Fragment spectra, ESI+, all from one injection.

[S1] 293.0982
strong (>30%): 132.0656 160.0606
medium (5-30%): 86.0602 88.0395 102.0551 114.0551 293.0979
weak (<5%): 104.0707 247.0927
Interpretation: [M+H]+ of EDTA (C10H16N2O8); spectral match. O=C(O)CN(CCN(CC(=O)O)CC(=O)O)CC(=O)O. Compound class: Organic acids and derivatives > Carboxylic acids and derivatives. RT = 34 s.
Fragment ions: 86.0602 C4H8NO+; 88.0395 C3H6NO2+; 102.0551 C4H8NO2+; 104.0707 C4H10NO2+; 114.0551 C5H8NO2+; 132.0656 C5H10NO3+; 160.0606 C6H10NO4+ (piece *CCN(CC(=O)O)CC(=O)O); 247.0927 C9H15N2O6+ loss of CH2O2; 293.0979 C10H17N2O8+ (precursor)

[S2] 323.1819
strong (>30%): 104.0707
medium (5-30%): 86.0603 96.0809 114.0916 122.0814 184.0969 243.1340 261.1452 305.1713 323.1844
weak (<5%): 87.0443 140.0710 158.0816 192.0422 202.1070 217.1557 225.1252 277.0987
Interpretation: C13H27N2O7+ fits the precursor and fragments; [M+H]+ of C13H26N2O7. Structure not assigned. RT = 40 s.
Fragment ions: 86.0603 C4H8NO+; 96.0809 C6H10N+; 104.0707 C4H10NO2+; 114.0916 C6H12NO+; 122.0814 C4H12NO3+; 243.1340 C11H19N2O4+ loss of C2H8O3; 261.1452 C11H21N2O5+ loss of C2H6O2; 305.1713 C13H25N2O6+ loss of H2O; 323.1844 C13H27N2O7+ (precursor)

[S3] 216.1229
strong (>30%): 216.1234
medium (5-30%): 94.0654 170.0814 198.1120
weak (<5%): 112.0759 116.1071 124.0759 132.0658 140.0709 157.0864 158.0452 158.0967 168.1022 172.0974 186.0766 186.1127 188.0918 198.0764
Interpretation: C10H18NO4+; most likely C10H17NO4 as [M+H]+. No structure assigned. Confidence 0.84. RT = 29 s.
Ranked candidates for C10H17NO4 [M+H]+: 0.20 CC(=O)CC(C)N1CC(O)CC1C(=O)O; 0.80 something else
Fragment ions: 94.0654 C6H8N+; 112.0759 C6H10NO+; 116.1071 C6H14NO+; 124.0759 C7H10NO+ loss of C3H8O3; 132.0658 C5H10NO3+ loss of C5H8O; 140.0709 C7H10NO2+ loss of C3H8O2; 157.0864 C8H13O3+ loss of C2H5NO; 158.0452 C6H8NO4+ loss of C4H10; 168.1022 C9H14NO2+ loss of CH4O2; 170.0814 C8H12NO3+ loss of C2H6O; 172.0974 C8H14NO3+ loss of C2H4O; 186.0766 C8H12NO4+ loss of C2H6; 186.1127 C9H16NO3+ loss of CH2O; 188.0918 C8H14NO4+ loss of C2H4; 198.1120 C10H16NO3+ loss of H2O; 216.1234 C10H18NO4+ (precursor)

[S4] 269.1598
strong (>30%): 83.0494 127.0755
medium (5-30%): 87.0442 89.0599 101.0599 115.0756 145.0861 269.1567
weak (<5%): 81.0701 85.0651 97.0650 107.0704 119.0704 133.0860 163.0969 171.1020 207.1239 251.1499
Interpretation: C11H25O7+; most likely C11H24O7 as [M+H]+. No structure assigned. Likely class: Organooxygen compounds. Confidence 1.00. RT = 40 s.
Ranked candidates for C11H24O7 [M+H]+: 0.14 OCCOCCOCCOCC(CO)(CO)CO; 0.03 OCCOCC(CO)(COCCO)COCCO; 0.03 OCCOCCC(O)C(O)(CO)CCOCCO; 0.80 something else
Fragment ions: 83.0494 C5H7O+; 87.0442 C4H7O2+; 89.0599 C4H9O2+; 101.0599 C5H9O2+; 115.0756 C6H11O2+; 127.0755 C7H11O2+; 145.0861 C7H13O3+; 251.1499 C11H23O6+ loss of H2O; 269.1567 C11H25O7+ (precursor)

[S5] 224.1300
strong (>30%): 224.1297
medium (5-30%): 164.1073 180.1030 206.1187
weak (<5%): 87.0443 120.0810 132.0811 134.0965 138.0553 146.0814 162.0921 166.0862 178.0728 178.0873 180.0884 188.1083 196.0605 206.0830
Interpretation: The ion is C12H18NO3+. Confidence 0.91. RT = 29 s.
Fragment ions: 87.0443 C4H7O2+; 120.0810 C8H10N+; 132.0811 C9H10N+ loss of C3H8O3; 134.0965 C9H12N+ loss of C3H6O3; 138.0553 C7H8NO2+ loss of C5H10O; 146.0814 C6H12NO3+ loss of C6H6; 162.0921 C10H12NO+ loss of C2H6O2; 164.1073 C10H14NO+ loss of C2H4O2; 166.0862 C9H12NO2+ loss of C3H6O; 178.0873 C10H12NO2+ loss of C2H6O; 180.1030 C10H14NO2+ loss of C2H4O; 206.1187 C12H16NO2+ loss of H2O; 224.1297 C12H18NO3+ (precursor)

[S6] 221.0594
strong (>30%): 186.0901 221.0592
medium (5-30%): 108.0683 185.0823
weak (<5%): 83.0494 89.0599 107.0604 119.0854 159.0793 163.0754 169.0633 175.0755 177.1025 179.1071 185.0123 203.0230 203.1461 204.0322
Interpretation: C10H10ClN4+; most likely C10H9ClN4 as [M+H]+. No structure assigned. Confidence 0.97. RT = 44 s.
Ranked candidates for C10H9ClN4 [M+H]+: 0.29 4-N-(6-chloropyridazin-3-yl)benzene-1,4-diamine, Nc1ccc(Nc2ccc(Cl)nn2)cc1; 0.04 4-N-(5-chloropyrimidin-2-yl)benzene-1,4-diamine, Nc1ccc(Nc2ncc(Cl)cn2)cc1; 0.03 Nc1ccc(Nc2nccc(Cl)n2)cc1 (in silico); 0.64 something else
Fragment ions: 108.0683 C6H8N2+•; 185.0823 C10H9N4+ loss of HCl; 186.0901 C10H10N4+•; 221.0592 C10H10ClN4+ (precursor)

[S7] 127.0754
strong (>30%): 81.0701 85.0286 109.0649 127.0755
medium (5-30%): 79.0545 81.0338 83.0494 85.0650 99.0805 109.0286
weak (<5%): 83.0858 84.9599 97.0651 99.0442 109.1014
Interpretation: The ion is C7H11O2+. Confidence 1.00. RT = 39 s.
Fragment ions: 79.0545 C6H7+ loss of CH4O2; 81.0338 C5H5O+ loss of C2H6O; 81.0701 C6H9+ loss of CH2O2; 83.0494 C5H7O+ loss of C2H4O; 85.0286 C4H5O2+ loss of C3H6; 85.0650 C5H9O+ loss of C2H2O; 99.0805 C6H11O+ loss of CO; 109.0649 C7H9O+ loss of H2O; 127.0755 C7H11O2+ (precursor)

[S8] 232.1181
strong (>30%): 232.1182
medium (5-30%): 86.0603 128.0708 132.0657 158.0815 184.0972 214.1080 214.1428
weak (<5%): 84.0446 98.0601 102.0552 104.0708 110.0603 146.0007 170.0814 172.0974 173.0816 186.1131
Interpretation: The ion is C10H18NO5+. Confidence 1.00. RT = 28 s.
Fragment ions: 84.0446 C4H6NO+; 86.0603 C4H8NO+; 98.0601 C5H8NO+; 102.0552 C4H8NO2+; 104.0708 C4H10NO2+; 110.0603 C6H8NO+; 128.0708 C6H10NO2+; 132.0657 C5H10NO3+; 158.0815 C7H12NO3+ loss of C3H6O2; 170.0814 C8H12NO3+ loss of C2H6O2; 172.0974 C8H14NO3+ loss of C2H4O2; 173.0816 C8H13O4+ loss of C2H5NO; 184.0972 C9H14NO3+ loss of CH4O2; 186.1131 C9H16NO3+ loss of CH2O2; 214.1080 C10H16NO4+ loss of H2O; 232.1182 C10H18NO5+ (precursor)

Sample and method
Species named by the depositors: Homo sapiens
Mass spectrometer: Q Exactive
Material: surface swab
Setting: house
Extract: ethanol
Study: Homechem LCMS data
